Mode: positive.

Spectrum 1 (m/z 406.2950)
54.8989:5
67.0547:7 [C5H7+]
79.8986:6
95.0852:15 [C7H11+]
108.0443:76 [C6H6NO+]
109.1009:10 [C8H13+]
123.1170:6 [C9H15+]
126.0549:100 [C6H8NO2+]
187.1471:8 [C14H19+]
264.2085:7
293.1944:8
406.2948:89 [precursor]
Result: C24H40NO4+; most likely C24H39NO4 as [M+H]+. No structure assigned. (p = 0.86). It comes off at 346 s.

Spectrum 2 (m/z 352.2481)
67.0547:8 [C5H7+]
71.0858:22 [C5H11+]
81.0701:6 [C6H9+]
83.0857:9 [C6H11+]
93.0699:7 [C7H9+]
97.1013:33 [C7H13+]
99.0801:15 [C6H11O+]
107.0856:8 [C8H11+]
125.0960:33 [C8H13O+]
182.1539:29 [C11H20NO+]
189.1120:20 [C9H17O4+]
236.1649:49 [C14H22NO2+]
334.2374:100 [C20H32NO3+]
352.2476:53 [precursor]
Result: Composition C20H34NO4+; not identified further. Class: Fatty Acyls. (p = 0.99). It comes off at 353 s.

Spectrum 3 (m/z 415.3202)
69.0702:22
95.0854:10
107.0855:13 [C8H11+]
109.1011:10 [C8H13+]
119.0855:100 [C9H11+]
121.1010:15 [C9H13+]
125.0959:9 [C8H13O+]
145.1012:10 [C11H13+]
147.1167:10 [C11H15+]
157.1010:25 [C12H13+]
159.1164:15 [C12H15+]
253.1946:64 [C19H25+]
271.2051:97 [C19H27O+]
415.3189:20 [precursor]
Result: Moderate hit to diosgenin, CC1CCC2(OC1)OC1CC3C4CC=C5CC(O)CCC5(C)C4CCC3(C)C1C2C; C27H42O3 as [M+H]+. The formula is firmer than the structure. Compound class: Lipids and lipid-like molecules > Prenol lipids. It comes off at 354 s.

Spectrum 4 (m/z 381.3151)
81.0703:20 [C6H9+]
95.0856:9 [C7H11+]
107.0854:9 [C8H11+]
109.1013:55 [C8H13+]
123.1169:17 [C9H15+]
145.1017:18 [C11H13+]
159.1173:9 [C12H15+]
213.1641:22 [C16H21+]
239.1794:9 [C18H23+]
241.1952:8 [C18H25+]
253.1957:22 [C19H25+]
254.2030:45 [C19H26+•]
255.2098:50 [C19H27+]
381.3146:100 [precursor]
Result: Composition C27H41O+; not identified further. Class: Steroids and steroid derivatives. (p = 1.00). It comes off at 355 s.

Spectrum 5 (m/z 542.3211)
67.0546:8 [C5H7+]
69.0703:6 [C5H9+]
81.0701:9 [C6H9+]
83.0856:2
86.0966:35 [C5H12N+]
95.0856:9 [C7H11+]
104.1068:10 [C5H14NO+]
109.1013:3
146.9817:100 [C2H5NaO4P+]
337.2730:30 [C21H37O3+]
359.2560:3
483.2481:37 [C23H41NaO7P+]
484.2506:3
542.3224:13 [precursor]
Result: C26H50NNaO7P+; most likely C26H50NO7P as [M+Na]+. No structure assigned. Class: Glycerophospholipids. (p = 0.97). It comes off at 357 s.

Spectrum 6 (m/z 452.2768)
62.0604:20 [C2H8NO+]
69.0703:3
73.0287:4
81.0702:3
83.0856:6 [C6H11+]
95.0856:2
97.1009:6 [C7H13+]
237.2223:7
280.2627:12 [C18H34NO+]
311.2576:100 [C19H35O3+]
311.2942:3
312.2614:9
391.2272:2
Result: Lipid: LPE 16:1 (C21H42NO7P, [M+H]+). It comes off at 365 s.

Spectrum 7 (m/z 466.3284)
60.0812:9 [C3H10N+]
71.0731:2
85.0283:3
86.0965:45 [C5H12N+]
104.1070:100 [C5H14NO+]
124.9999:28 [C2H6O4P+]
181.0262:18 [C5H10O5P+]
184.0733:37 [C5H15NO4P+]
224.1929:2
240.0995:13 [C8H19NO5P+]
384.2031:2
386.7660:2
466.3285:70 [precursor]
Result: [M+H]+ of LPC O-15:1, C23H48NO6P. (p = 0.98). It comes off at 368 s.

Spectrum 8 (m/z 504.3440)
60.0812:5 [C3H10N+]
86.0964:59 [C5H12N+]
104.1069:100 [C5H14NO+]
109.1007:2
124.9997:36 [C2H6O4P+]
181.0263:25 [C5H10O5P+]
184.0735:40 [C5H15NO4P+]
240.0995:11 [C8H19NO5P+]
345.1381:2
504.3448:49 [precursor]
Result: C26H51NO6P+; most likely C26H50NO6P as [M+H]+. No structure assigned. Class: Glycerophospholipids. (p = 0.94). It comes off at 372 s.

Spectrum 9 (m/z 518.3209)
57.0703:2 [C4H9+]
86.0965:17 [C5H12N+]
104.1069:100 [C5H14NO+]
146.9817:20 [C2H5NaO4P+]
313.2730:9 [C19H37O3+]
459.2478:40 [C21H41NaO7P+]
460.2519:3
518.3214:8 [precursor]
Result: LPC 16:0, C24H50NO7P, [M+Na]+ (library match). Class: lysophosphatidylcholine. It comes off at 374 s.

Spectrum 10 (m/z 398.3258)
60.0812:13 [C3H10N+]
69.0701:2
81.0701:2
85.0285:100 [C4H5O2+]
339.2535:2
398.3264:38 [precursor]
Result: Level 3: CAR 16:1 | C23H43NO4 | [M+H]+. Double-bond position and branching are not determined. It comes off at 374 s.

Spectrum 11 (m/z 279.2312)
67.0545:78 [C5H7+]
69.0702:9 [C5H9+]
79.0544:9 [C6H7+]
81.0700:100 [C6H9+]
93.0699:10 [C7H9+]
95.0855:91 [C7H11+]
107.0855:11 [C8H11+]
109.1011:43 [C8H13+]
121.1011:13 [C9H13+]
123.1166:32 [C9H15+]
135.1167:9 [C10H15+]
137.1323:16 [C10H17+]
173.1317:8
279.2312:35 [precursor]
Result: Composition C18H31O2+; not identified further. Class: Fatty Acyls. (p = 1.00). It comes off at 377 s.

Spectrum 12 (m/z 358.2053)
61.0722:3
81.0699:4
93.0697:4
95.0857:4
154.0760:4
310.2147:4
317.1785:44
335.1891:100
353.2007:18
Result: No confident match or formula. It comes off at 379 s.

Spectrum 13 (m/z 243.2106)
81.0699:5 [C6H9+]
109.1007:8 [C8H13+]
121.1017:6 [C9H13+]
131.0855:22 [C10H11+]
145.1017:23 [C11H13+]
147.1172:5 [C11H15+]
159.1172:11 [C12H15+]
161.1327:9 [C12H17+]
173.1328:11 [C13H17+]
178.9529:5
187.1478:22 [C14H19+]
243.2102:100 [precursor]
Result: Composition C18H27+; not identified further. (p = 1.00). It comes off at 379 s.
Ranked candidates for C18H28O [M+H-H2O]+: 0.04 CCC=CCC=CCC=CC=CC(O)CC=CCC (in silico); 0.03 CCC=CCC=CC=CC(O)CC=CCC=CCC (in silico); 0.03 CCC=CCC=CCC=CCC=CC=CC(O)CC (in silico); 0.90 none of these

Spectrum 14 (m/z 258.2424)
57.0703:29 [C4H9+]
58.0656:14 [C3H8N+]
62.0605:14 [C2H8NO+]
63.9616:7
72.0448:8 [C3H6NO+]
171.0625:8
197.9706:7
212.2392:7
230.2480:100 [C14H32NO+]
240.2318:43 [C15H30NO+]
258.2426:92 [precursor]
Result: C15H32NO2+; most likely C15H31NO2 as [M+H]+. No structure assigned. Class: Carboxylic acids and derivatives. (p = 0.91). It comes off at 380 s.
Ranked candidates for C15H31NO2 [M+H]+: 0.20 CCCCCCCCCCCCN(C=O)CCO (in silico); 0.80 none of these

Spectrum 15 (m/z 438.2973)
58.0656:2
69.0702:3
83.0857:3 [C6H11+]
84.0808:11 [C5H10N+]
97.1012:2 [C7H13+]
155.0102:5 [C3H8O5P+]
266.2838:100 [C18H36N+]
267.2872:9
284.2943:46 [C18H38NO+]
285.2978:4
364.2608:6 [C18H39NO4P+]
420.2869:16 [C21H43NO5P+]
438.2975:16 [precursor]
Result: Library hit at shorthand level: LPE O-16:1 | C21H44NO6P | [M+H]+. (ether lysophosphatidylethanolamine). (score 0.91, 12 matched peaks). It comes off at 383 s.

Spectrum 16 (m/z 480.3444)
60.0812:8 [C3H10N+]
71.0732:3
86.0965:53 [C5H12N+]
104.1069:100 [C5H14NO+]
124.9997:32 [C2H6O4P+]
181.0258:21 [C5H10O5P+]
184.0732:38 [C5H15NO4P+]
240.0992:14 [C8H19NO5P+]
480.3443:69 [precursor]
Result: Composition C24H51NO6P+; not identified further. Class: Glycerophospholipids. (p = 1.00). It comes off at 386 s.

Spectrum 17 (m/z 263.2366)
67.0545:36 [C5H7+]
81.0700:67 [C6H9+]
93.0699:20 [C7H9+]
95.0855:63 [C7H11+]
107.0854:16 [C8H11+]
109.1011:43 [C8H13+]
121.1010:24 [C9H13+]
123.1167:21 [C9H15+]
133.1011:21 [C10H13+]
135.1166:22 [C10H15+]
147.1167:15 [C11H15+]
149.1324:22 [C11H17+]
245.2261:50 [C18H29+]
263.2366:100 [precursor]
Result: Composition C18H31O+; not identified further. Class: Fatty Acyls. (p = 1.00). It comes off at 386 s.

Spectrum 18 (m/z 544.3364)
86.0965:19 [C5H12N+]
104.1069:100 [C5H14NO+]
146.9815:15 [C2H5NaO4P+]
339.2902:6 [C21H39O3+]
485.2627:36 [C23H43NaO7P+]
544.3355:10 [precursor]
Result: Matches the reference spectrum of LPC 18:1: C26H52NO7P, ion [M+Na]+. (lysophosphatidylcholine). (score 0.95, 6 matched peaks). It comes off at 388 s.

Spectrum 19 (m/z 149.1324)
67.0546:6 [C5H7+]
69.0702:6 [C5H9+]
79.0545:19 [C6H7+]
81.0699:26 [C6H9+]
91.0543:6 [C7H7+]
93.0698:72 [C7H9+]
107.0856:62 [C8H11+]
121.0285:8
121.0647:4
121.1009:27 [C9H13+]
149.1324:100 [precursor]
Result: Composition C11H17+; not identified further. (p = 1.00). It comes off at 388 s.

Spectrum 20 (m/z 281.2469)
67.0545:55 [C5H7+]
69.0702:97 [C5H9+]
81.0700:98 [C6H9+]
83.0856:98 [C6H11+]
93.0699:39 [C7H9+]
95.0855:100 [C7H11+]
97.1012:79 [C7H13+]
109.1012:75 [C8H13+]
121.1011:63 [C9H13+]
135.1167:59 [C10H15+]
149.1325:42 [C11H17+]
245.2260:37 [C18H29+]
263.2367:46 [C18H31O+]
281.2471:56 [precursor]
Result: Composition C18H33O2+; not identified further. Class: Fatty Acyls. (p = 1.00). It comes off at 388 s.

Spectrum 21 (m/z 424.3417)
55.0547:3
60.0812:14 [C3H10N+]
69.0702:9 [C5H9+]
81.0700:4 [C6H9+]
83.0856:5 [C6H11+]
85.0285:100 [C4H5O2+]
95.0855:4 [C7H11+]
97.1012:4
109.1012:2
144.1018:4
165.0911:4
424.3418:45 [precursor]
Result: Composition C25H46NO4+; not identified further. Class: Fatty Acyls. (p = 1.00). It comes off at 389 s.

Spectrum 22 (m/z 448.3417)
60.0812:22 [C3H10N+]
67.0545:10 [C5H7+]
69.0701:6 [C5H9+]
79.0544:6 [C6H7+]
81.0700:17 [C6H9+]
85.0285:100 [C4H5O2+]
93.0700:13 [C7H9+]
95.0855:14 [C7H11+]
109.1011:6 [C8H13+]
119.0854:7 [C9H11+]
121.1011:8 [C9H13+]
133.1012:7 [C10H13+]
144.1020:6 [C7H14NO2+]
448.3421:65 [precursor]
Result: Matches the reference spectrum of CAR 20:4: C27H45NO4, ion [M+H]+. Belongs to acylcarnitine. It comes off at 389 s.

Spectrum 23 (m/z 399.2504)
55.0547:38 [C4H7+]
57.0704:91 [C4H9+]
59.0495:8 [C3H7O+]
83.0856:44 [C6H11+]
85.0283:5 [C4H5O2+]
98.9842:23 [H4O4P+]
101.0961:58 [C6H13O+]
125.0002:8 [C2H6O4P+]
143.0102:18 [C2H8O5P+]
199.0728:100 [C6H16O5P+]
243.1000:2
299.1612:27 [C12H28O6P+]
399.2495:3 [precursor]
Result: Tri(butoxyethyl)phosphate, CCCCOCCOP(=O)(OCCOCCCC)OCCOCCCC; C18H39O7P, [M+H]+. No standard was run. Class: Organic phosphoric acids and derivatives. (p = 0.97). It comes off at 391 s.
Ranked candidates for C18H39O7P [M+H]+: 0.97 Tri(butoxyethyl)phosphate, CCCCOCCOP(=O)(OCCOCCCC)OCCOCCCC; 0.03 none of these

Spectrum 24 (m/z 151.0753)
67.0545:26 [C5H7+]
81.0700:14 [C6H9+]
87.0040:10
91.0542:6 [C7H7+]
95.0491:5 [C6H7O+]
95.0856:40 [C7H11+]
105.0700:11 [C8H9+]
107.0850:4 [C8H11+]
109.0760:5
109.1013:11
123.0801:28 [C8H11O+]
133.0765:4
133.1007:5
151.0753:100 [precursor]
Result: Composition C9H11O2+; not identified further. (p = 1.00). It comes off at 392 s.
Ranked candidates for C9H10O2 [M+H]+: 0.12 2-Ethyl-4-(2-furanyl)-2-propenal, CCC(C=O)=Cc1ccco1; 0.06 2-methyl-3-(3-methylfuran-2-yl)prop-2-enal, CC(C=O)=Cc1occc1C; 0.82 none of these

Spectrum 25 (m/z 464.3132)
67.0545:6 [C5H7+]
69.0702:6 [C5H9+]
81.0700:8 [C6H9+]
84.0808:10 [C5H10N+]
95.0855:10 [C7H11+]
98.9842:5 [H4O4P+]
155.0102:6 [C3H8O5P+]
292.2993:100 [C20H38N+]
293.3023:8
310.3097:59 [C20H40NO+]
311.3127:5
390.2766:6 [C20H41NO4P+]
446.3023:29 [C23H45NO5P+]
464.3137:30 [precursor]
Result: C23H47NO6P+; most likely C23H46NO6P as [M+H]+. No structure assigned. Class: Glycerophospholipids. (p = 0.98). It comes off at 393 s.
Ranked candidates for C23H46NO6P [M+H]+: 0.13 CCCCCC=CCC=CCCCCCCCCNCCOP(=O)(O)OCC(O)CO (in silico); 0.87 none of these

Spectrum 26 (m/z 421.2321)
141.0880:2 [C6H14NaO2+]
146.9816:37 [C2H5NaO4P+]
165.0904:4 [C10H13O2+]
203.0441:7 [C6H13NaO4P+]
221.0549:12 [C6H15NaO5P+]
321.1434:33 [C12H27NaO6P+]
322.1470:2
421.2321:100 [precursor]
Result: C18H39NaO7P+; most likely C18H39O7P as [M+Na]+. No structure assigned. Class: Organic phosphoric acids and derivatives. (p = 1.00). It comes off at 394 s.
Ranked candidates for C18H39O7P [M+Na]+: 0.17 Tri(butoxyethyl)phosphate, CCCCOCCOP(=O)(OCCOCCCC)OCCOCCCC; 0.83 none of these

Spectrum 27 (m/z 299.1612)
55.0547:49 [C4H7+]
57.0703:100 [C4H9+]
59.0495:4 [C3H7O+]
83.0855:39 [C6H11+]
98.9841:21 [H4O4P+]
101.0960:65 [C6H13O+]
143.0106:17 [C2H8O5P+]
155.1003:4
179.0340:30
197.0447:25
199.0728:86 [C6H16O5P+]
299.1609:17 [precursor]
Result: C12H27O6P, seen as [M+H]+. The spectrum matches Bis(2-butoxyethyl) hydrogen phosphate, CCCCOCCOP(=O)(O)OCCOCCCC (MSI level 2). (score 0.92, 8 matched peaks) May be an in-source fragment of scan 23. It comes off at 394 s.

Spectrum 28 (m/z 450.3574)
60.0812:31 [C3H10N+]
67.0545:6 [C5H7+]
69.0702:65 [C5H9+]
81.0699:61 [C6H9+]
83.0856:4 [C6H11+]
85.0285:66 [C4H5O2+]
93.0705:4 [C7H9+]
95.0855:28 [C7H11+]
96.8606:4
109.1012:22 [C8H13+]
123.1167:16 [C9H15+]
137.1323:13 [C10H17+]
343.0370:4
450.3570:100 [precursor]
Result: Composition C27H48NO4+; not identified further. (p = 0.99). It comes off at 394 s.

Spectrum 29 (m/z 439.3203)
81.0702:7 [C6H9+]
95.0856:10 [C7H11+]
107.0859:9 [C8H11+]
109.1013:13 [C8H13+]
119.0856:4
121.1017:6 [C9H13+]
127.1119:6 [C8H15O+]
133.1012:10 [C10H13+]
135.1172:11 [C10H15+]
165.0910:100 [C10H13O2+]
203.1070:7 [C13H15O2+]
205.1221:18 [C13H17O2+]
266.2847:8
439.3210:9 [precursor]
Result: Composition C29H43O3+; not identified further. Class: Prenol lipids. (p = 1.00). It comes off at 395 s.

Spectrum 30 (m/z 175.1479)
81.0700:13 [C6H9+]
91.0541:16 [C7H7+]
92.9004:6
93.0698:7 [C7H9+]
95.0853:5 [C7H11+]
105.0697:32 [C8H9+]
119.0855:36 [C9H11+]
132.0803:6
133.1014:47 [C10H13+]
133.9269:7
147.1166:22 [C11H15+]
151.9381:23
157.1004:4
175.1479:100 [precursor]
Result: Composition C13H19+; not identified further. (p = 1.00). It comes off at 395 s.

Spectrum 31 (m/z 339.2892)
55.0547:20 [C4H7+]
57.0341:7 [C3H5O+]
57.0703:12 [C4H9+]
67.0545:13 [C5H7+]
69.0702:31 [C5H9+]
81.0700:25 [C6H9+]
83.0856:31 [C6H11+]
93.0700:10 [C7H9+]
95.0855:27 [C7H11+]
97.1009:18 [C7H13+]
109.1013:13 [C8H13+]
121.1011:13 [C9H13+]
135.1168:10 [C10H15+]
339.2893:100 [precursor]
Result: Composition C21H39O3+; not identified further. Class: Glycerolipids. (p = 1.00). It comes off at 396 s.

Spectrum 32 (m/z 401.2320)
81.0703:8 [C6H9+]
85.0284:7 [C4H5O2+]
93.0699:6 [C7H9+]
95.0858:8 [C7H11+]
107.0854:9 [C8H11+]
109.1012:5 [C8H13+]
119.0854:6 [C9H11+]
177.1643:6 [C13H21+]
181.0864:7 [C10H13O3+]
197.0806:100 [C10H13O4+]
231.1015:19 [C14H15O3+]
319.1924:7
337.2047:15
401.2321:20 [precursor]
Result: Composition C24H33O5+; not identified further. (p = 0.99). It comes off at 401 s.

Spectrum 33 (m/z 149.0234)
55.0184:1
65.0389:7 [C5H5+]
79.0543:1
81.0700:2
91.0538:1
93.0334:2 [C6H5O+]
93.0700:5
98.0361:2
107.0853:4
110.0836:1
121.0284:28 [C7H5O2+]
121.0653:1
121.1012:1
149.0234:100 [precursor]
Result: Composition C8H5O3+; not identified further. (p = 1.00). It comes off at 402 s.

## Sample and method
Sample origin: Mus musculus
Instrument: Q Exactive
Preparation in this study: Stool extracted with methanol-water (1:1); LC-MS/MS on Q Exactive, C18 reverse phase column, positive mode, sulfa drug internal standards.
Latitude and longitude as deposited: 42.06 N, 87.67 W
Extract: methanol-water (1:1)
Treatment: MV
Method: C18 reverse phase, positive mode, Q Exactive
Strain: C57BL/6N
Sleep: ad libitum
Material: stool
Time: necropsy
Dataset: ONR Primary - Stool
